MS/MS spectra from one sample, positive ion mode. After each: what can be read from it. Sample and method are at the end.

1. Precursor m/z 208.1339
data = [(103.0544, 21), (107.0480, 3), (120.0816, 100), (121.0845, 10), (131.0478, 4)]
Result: The ion is C12H18NO2+. Estimated probability 1.00. RT 2.7 min.
Peak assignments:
- 120.0816: C8H10N+ (C4H8O2 lost)
- 103.0544: C8H7+

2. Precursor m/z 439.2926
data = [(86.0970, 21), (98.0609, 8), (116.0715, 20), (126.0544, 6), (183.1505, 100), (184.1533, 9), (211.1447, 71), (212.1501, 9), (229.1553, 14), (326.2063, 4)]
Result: C22H39N4O5+; most likely C22H38N4O5 as [M+H]+. No structure assigned. Class: Polypeptides. Estimated probability 0.97. RT 2.7 min.
Peak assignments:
- 229.1553: C11H21N2O3+
- 211.1447: C11H19N2O2+
- 183.1505: C10H19N2O+
- 116.0715: C5H10NO2+
- 98.0609: C5H8NO+
- 86.0970: C5H12N+
Possible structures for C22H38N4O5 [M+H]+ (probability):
- CC(C)CC(N)C(=O)N1CCCC1C(=O)NC(CC(C)C)C(=O)N1CCCC1C(=O)O (in silico) (0.07)
- CCC(C)C(N)C(=O)N1CCCC1C(=O)NC(CC(C)C)C(=O)N1CCCC1C(=O)O (in silico) (0.04)
- CCC(C)C(NC(=O)C1CCCN1C(=O)C(N)CC(C)C)C(=O)N1CCCC1C(=O)O (in silico) (0.03)
- something else (0.86)

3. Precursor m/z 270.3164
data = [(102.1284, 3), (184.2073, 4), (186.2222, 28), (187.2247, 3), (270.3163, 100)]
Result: The ion is C18H40N+. Class: Organonitrogen compounds. Estimated probability 1.00. RT 5.4 min.
Peak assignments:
- 270.3163: C18H40N+ (precursor)
- 186.2222: C12H28N+ (C6H12 lost)
- 184.2073: C12H26N+ (C6H14 lost)
- 102.1284: C6H16N+

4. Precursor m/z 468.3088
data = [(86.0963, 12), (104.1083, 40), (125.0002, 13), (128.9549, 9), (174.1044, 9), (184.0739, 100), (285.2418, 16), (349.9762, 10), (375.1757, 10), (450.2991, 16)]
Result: [M+H]+ of LPC 14:0, C22H46NO7P (rule-based lipid annotation). RT 5.5 min.
Peak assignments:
- 450.2991: C22H45NO6P+ (H2O lost)
- 285.2418: C17H33O3+
- 184.0739: C5H15NO4P+
- 125.0002: C2H6O4P+
- 104.1083: C5H14NO+
- 86.0963: C5H12N+

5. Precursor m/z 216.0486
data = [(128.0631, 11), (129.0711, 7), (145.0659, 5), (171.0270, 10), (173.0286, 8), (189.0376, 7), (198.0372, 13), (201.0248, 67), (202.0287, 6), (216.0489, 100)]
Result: C12H10NOS+; most likely C12H9NOS as [M+H]+. No structure assigned. Estimated probability 0.99. RT 4.4 min.
Peak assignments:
- 216.0489: C12H10NOS+ (precursor)
- 201.0248: C11H7NOS+•
- 198.0372: C12H8NS+ (H2O lost)
- 189.0376: C11H9OS+ (HCN lost)
- 171.0270: C11H7S+ (CH3NO lost)
- 145.0659: C10H9O+ (C2HNS lost)
- 129.0711: C10H9+ (C2HNOS lost)
- 128.0631: C10H8+•

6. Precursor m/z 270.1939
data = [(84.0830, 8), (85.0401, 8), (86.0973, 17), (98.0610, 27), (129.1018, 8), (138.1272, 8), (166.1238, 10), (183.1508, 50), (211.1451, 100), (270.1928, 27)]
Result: C12H24N5O2+; most likely C12H23N5O2 as [M+H]+. No structure assigned. Class: Carboxylic acids and derivatives. Estimated probability 0.95. RT 1.8 min.
Peak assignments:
- 270.1928: C12H24N5O2+ (precursor)
- 211.1451: C11H19N2O2+ (CH5N3 lost)
- 183.1508: C10H19N2O+ (C2H5N3O lost)
- 166.1238: C10H16NO+
- 138.1272: C9H16N+
- 98.0610: C5H8NO+
- 86.0973: C5H12N+
- 85.0401: C3H5N2O+
Possible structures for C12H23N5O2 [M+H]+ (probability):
- cyclo(L-Leu-Arg), CC(C)CC1NC(=O)C(CCCNC(=N)N)NC1=O (0.44)
- CCC(C)C1NC(=O)C(CCCNC(=N)N)NC1=O (in silico) (0.07)
- something else (0.49)

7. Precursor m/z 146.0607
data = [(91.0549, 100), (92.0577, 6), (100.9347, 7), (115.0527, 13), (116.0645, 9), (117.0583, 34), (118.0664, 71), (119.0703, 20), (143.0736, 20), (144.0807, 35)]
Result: The ion is C9H8NO+. Possibly formed in the source. Estimated probability 1.00. RT 2.1 min.
Peak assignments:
- 118.0664: C8H8N+ (CO lost)
- 117.0583: C8H7N+•
- 91.0549: C7H7+ (C2HNO lost)

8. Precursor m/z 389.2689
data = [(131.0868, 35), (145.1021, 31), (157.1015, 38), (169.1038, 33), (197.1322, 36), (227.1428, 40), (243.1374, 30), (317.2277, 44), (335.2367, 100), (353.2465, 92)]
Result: The ion is C24H37O4+. Estimated probability 1.00. RT 4.4 min.
Peak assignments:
- 353.2465: C24H33O2+ (2 H2O lost)
- 335.2367: C24H31O+ (3 H2O lost)
- 317.2277: C24H29+ (H8O4 lost)
- 243.1374: C16H19O2+
- 227.1428: C16H19O+
- 197.1322: C15H17+
- 157.1015: C12H13+
- 145.1021: C11H13+
- 131.0868: C10H11+

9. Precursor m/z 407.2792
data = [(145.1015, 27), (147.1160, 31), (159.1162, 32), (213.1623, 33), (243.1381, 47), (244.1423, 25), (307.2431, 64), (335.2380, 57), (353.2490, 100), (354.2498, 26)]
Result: Level 3: C24H38O5 | [M+H]+ | 3-alpha-7-beta-12-keto or isomer | C1(C(C)CCC(=O)O)CCC2C3C(O)CC4CC(O)CCC4(C)C3CC(=O)C12C. (Lipids and lipid-like molecules / Steroids and steroid derivatives). RT 4.5 min.
Peak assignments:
- 353.2490: C24H33O2+ (3 H2O lost)
- 335.2380: C24H31O+ (H8O4 lost)
- 307.2431: C23H31+
- 145.1015: C11H13+

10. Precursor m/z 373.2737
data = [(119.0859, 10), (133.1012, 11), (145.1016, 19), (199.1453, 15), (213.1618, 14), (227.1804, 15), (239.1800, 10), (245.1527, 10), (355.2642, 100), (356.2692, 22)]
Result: The ion is C24H37O3+. Class: Steroids and steroid derivatives. Estimated probability 1.00. RT 4.8 min.
Peak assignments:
- 355.2642: C24H35O2+ (H2O lost)
- 239.1800: C18H23+
- 227.1804: C17H23+
- 145.1016: C11H13+
- 133.1012: C10H13+
- 119.0859: C9H11+

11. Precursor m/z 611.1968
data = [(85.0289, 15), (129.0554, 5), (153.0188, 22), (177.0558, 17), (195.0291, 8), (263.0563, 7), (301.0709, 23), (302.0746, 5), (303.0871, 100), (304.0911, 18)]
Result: Neutral formula C28H34O15 ([M+H]+); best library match Hesperidin, SMILES COc1ccc(C2CC(=O)c3c(O)cc(OC4OC(COC5OC(C)C(O)C(O)C5O)C(O)C(O)C4O)cc3O2)cc1O. Alternative with the same formula: Neohesperidin (COc1ccc(C2CC(=O)c3c(O)cc(OC4OC(CO)C(O)C(O)C4OC4OC(C)C(O)C(O)C4O)cc3O2)cc1O). Compound class: Phenylpropanoids and polyketides / Flavonoids. RT 2.8 min.
Peak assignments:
- 303.0871: C16H15O6+
- 301.0709: C16H13O6+
- 263.0563: C13H11O6+
- 195.0291: C9H7O5+
- 177.0558: C10H9O3+
- 153.0188: C7H5O4+
- 129.0554: C6H9O3+
- 85.0289: C4H5O2+

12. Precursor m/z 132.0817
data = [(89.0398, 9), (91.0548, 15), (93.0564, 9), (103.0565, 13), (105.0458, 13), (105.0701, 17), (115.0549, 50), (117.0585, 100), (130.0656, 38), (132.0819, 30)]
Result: The ion is C9H10N+. Possibly formed in the source. Estimated probability 1.00. RT 2.2 min.
Peak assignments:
- 132.0819: C9H10N+ (precursor)
- 117.0585: C8H7N+•
- 115.0549: C9H7+ (NH3 lost)
- 105.0701: C8H9+ (HCN lost)
- 91.0548: C7H7+ (C2H3N lost)
- 89.0398: C7H5+ (C2H5N lost)

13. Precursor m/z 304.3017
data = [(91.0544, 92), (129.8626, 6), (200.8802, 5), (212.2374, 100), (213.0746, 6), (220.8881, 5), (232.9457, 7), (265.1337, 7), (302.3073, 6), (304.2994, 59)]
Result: The ion is C21H38N+. Class: Benzene and substituted derivatives. Estimated probability 0.90. RT 5.6 min.
Peak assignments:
- 304.2994: C21H38N+ (precursor)
- 212.2374: C14H30N+ (C7H8 lost)
- 91.0544: C7H7+

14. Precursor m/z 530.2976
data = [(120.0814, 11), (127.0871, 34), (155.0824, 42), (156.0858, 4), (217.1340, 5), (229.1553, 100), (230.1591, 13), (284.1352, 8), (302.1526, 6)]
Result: C27H40N5O6+; most likely C27H39N5O6 as [M+H]+. No structure assigned. Estimated probability 0.98. RT 2.8 min.
Peak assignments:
- 284.1352: C11H18N5O4+
- 229.1553: C11H21N2O3+
- 217.1340: C13H17N2O+
- 155.0824: C7H11N2O2+
- 127.0871: C6H11N2O+
- 120.0814: C8H10N+
Possible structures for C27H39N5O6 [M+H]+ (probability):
- CCC(C)C(NC(=O)C1CCCN1C(=O)C(Cc1ccccc1)NC(=O)C1CCCN1C(=O)CN)C(=O)O (0.49)
- CC(C)CC(NC(=O)C1CCCN1C(=O)C(Cc1ccccc1)NC(=O)C1CCCN1C(=O)CN)C(=O)O (0.21)
- something else (0.30)

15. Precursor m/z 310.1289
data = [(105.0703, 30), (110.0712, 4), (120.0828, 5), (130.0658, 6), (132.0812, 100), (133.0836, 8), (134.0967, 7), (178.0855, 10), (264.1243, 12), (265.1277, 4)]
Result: C15H20NO6+; most likely C15H19NO6 as [M+H]+. No structure assigned. Class: Carboxylic acids and derivatives. Estimated probability 0.94. RT 2.5 min.
Peak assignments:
- 264.1243: C14H18NO4+ (CH2O2 lost)
- 134.0967: C9H12N+
- 132.0812: C9H10N+
- 130.0658: C9H8N+
- 105.0703: C8H9+

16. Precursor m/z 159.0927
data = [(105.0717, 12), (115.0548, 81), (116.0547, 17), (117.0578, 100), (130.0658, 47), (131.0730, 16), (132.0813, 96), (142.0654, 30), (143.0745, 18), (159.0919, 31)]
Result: C10H11N2+; most likely C10H10N2 as [M+H]+. No structure assigned. Estimated probability 0.92. RT 2.1 min.
Peak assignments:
- 159.0919: C10H11N2+ (precursor)
- 143.0745: C10H9N+•
- 142.0654: C10H8N+ (NH3 lost)
- 132.0813: C9H10N+ (HCN lost)
- 131.0730: C9H9N+•
- 130.0658: C9H8N+ (CH3N lost)
- 117.0578: C8H7N+•
- 115.0548: C9H7+ (CH4N2 lost)
Possible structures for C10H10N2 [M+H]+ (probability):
- 1,2,3,4-tetrahydropyrrolo[2,3-b]indole, c1ccc2c3c([nH]c2c1)NCC3 (0.39)
- 3-(aziridin-2-yl)-1H-indole, c1ccc2c(C3CN3)c[nH]c2c1 (0.10)
- 2-(1H-indol-3-yl)ethanimine, N=CCc1c[nH]c2ccccc12 (0.06)
- something else (0.45)

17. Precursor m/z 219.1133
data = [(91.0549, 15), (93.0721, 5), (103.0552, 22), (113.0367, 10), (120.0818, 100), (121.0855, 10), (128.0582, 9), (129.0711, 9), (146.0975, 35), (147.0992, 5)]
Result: C12H15N2O2+; most likely C12H14N2O2 as [M+H]+. No structure assigned. Class: Carboxylic acids and derivatives. Estimated probability 0.96. RT 2.5 min.
Peak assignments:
- 146.0975: C10H12N+ (C2H3NO2 lost)
- 129.0711: C10H9+ (C2H6N2O2 lost)
- 120.0818: C8H10N+ (C4H5NO2 lost)
- 103.0552: C8H7+
- 91.0549: C7H7+
Possible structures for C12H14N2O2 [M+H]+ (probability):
- Cyclo(L-Phe-Ala), CC1NC(=O)C(Cc2ccccc2)NC1=O (0.45)
- something else (0.55)

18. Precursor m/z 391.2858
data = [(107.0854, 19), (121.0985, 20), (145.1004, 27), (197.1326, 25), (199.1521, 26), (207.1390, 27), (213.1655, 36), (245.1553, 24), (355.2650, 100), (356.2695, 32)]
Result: [M+H-H2O]+ of C24H40O5: cholic acid, CC(CCC(=O)O)C1CCC2C3C(O)CC4CC(O)CCC4(C)C3CC(O)C12C, or an isomer much like it. Class: Steroids and steroid derivatives. Estimated probability 0.92. RT 4.8 min.
Peak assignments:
- 355.2650: C24H35O2+ (2 H2O lost)
- 245.1553: C16H21O2+
- 213.1655: C16H21+
- 207.1390: C13H19O2+
- 197.1326: C15H17+
- 107.0854: C8H11+
Possible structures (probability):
- 3alpha,12alpha-Dihydroxy-5beta-chol-8-en-24-oic Acid, CC(CCC(=O)O)C1CCC2C3=C(CC(O)C21C)C1(C)CCC(O)CC1CC3 as [M+H]+ (0.16)
- cholic acid, CC(CCC(=O)O)C1CCC2C3C(O)CC4CC(O)CCC4(C)C3CC(O)C12C as [M+H-H2O]+ (0.10)
- avicholic acid, CC(CCC(=O)O)C1C(O)CC2C3C(O)CC4CC(O)CCC4(C)C3CCC21C as [M+H-H2O]+ (0.03)
- something else (0.71)

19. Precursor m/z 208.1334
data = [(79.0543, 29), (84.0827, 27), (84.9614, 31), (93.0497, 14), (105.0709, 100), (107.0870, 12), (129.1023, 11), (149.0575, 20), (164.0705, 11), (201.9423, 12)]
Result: The ion is C12H18NO2+. Estimated probability 0.99. RT 2.0 min.
Peak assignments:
- 164.0705: C9H10NO2+ (C3H8 lost)
- 107.0870: C8H11+
- 105.0709: C8H9+
- 79.0543: C6H7+

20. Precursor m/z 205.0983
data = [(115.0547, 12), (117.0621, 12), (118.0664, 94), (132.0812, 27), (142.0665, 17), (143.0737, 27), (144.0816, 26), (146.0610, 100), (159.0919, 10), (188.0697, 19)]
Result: Level 2: Tryptophan | C11H12N2O2 | [M+H]+ | c12ccccc1[nH]cc2CC(N)C(=O)O. Compound class: Indoles and derivatives. RT 2.1 min.
Peak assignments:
- 159.0919: C10H11N2+ tryptophan immonium
- 146.0610: C9H8NO+ (C2H5NO lost)
- 144.0816: C10H10N+ (CH3NO2 lost)
- 143.0737: C10H9N+•
- 142.0665: C10H8N+ (CH5NO2 lost)
- 132.0812: C9H10N+ (*Cc1c[nH]c2ccccc12)
- 118.0664: C8H8N+ (*c1c[nH]c2ccccc12)
- 115.0547: C9H7+ (C2H6N2O2 lost)

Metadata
Sample origin: Enterococcus faecium
Mass spectrometer: maXis
Sample metadata: material: bacterial culture; strain: Enterococcus faecium ERV102; extract: methanol; medium: fecal culture medium with bile salts; time: 72 h anaerobic incubation; method: polar C18 reverse phase, positive ESI, maXis Q-ToF
Title: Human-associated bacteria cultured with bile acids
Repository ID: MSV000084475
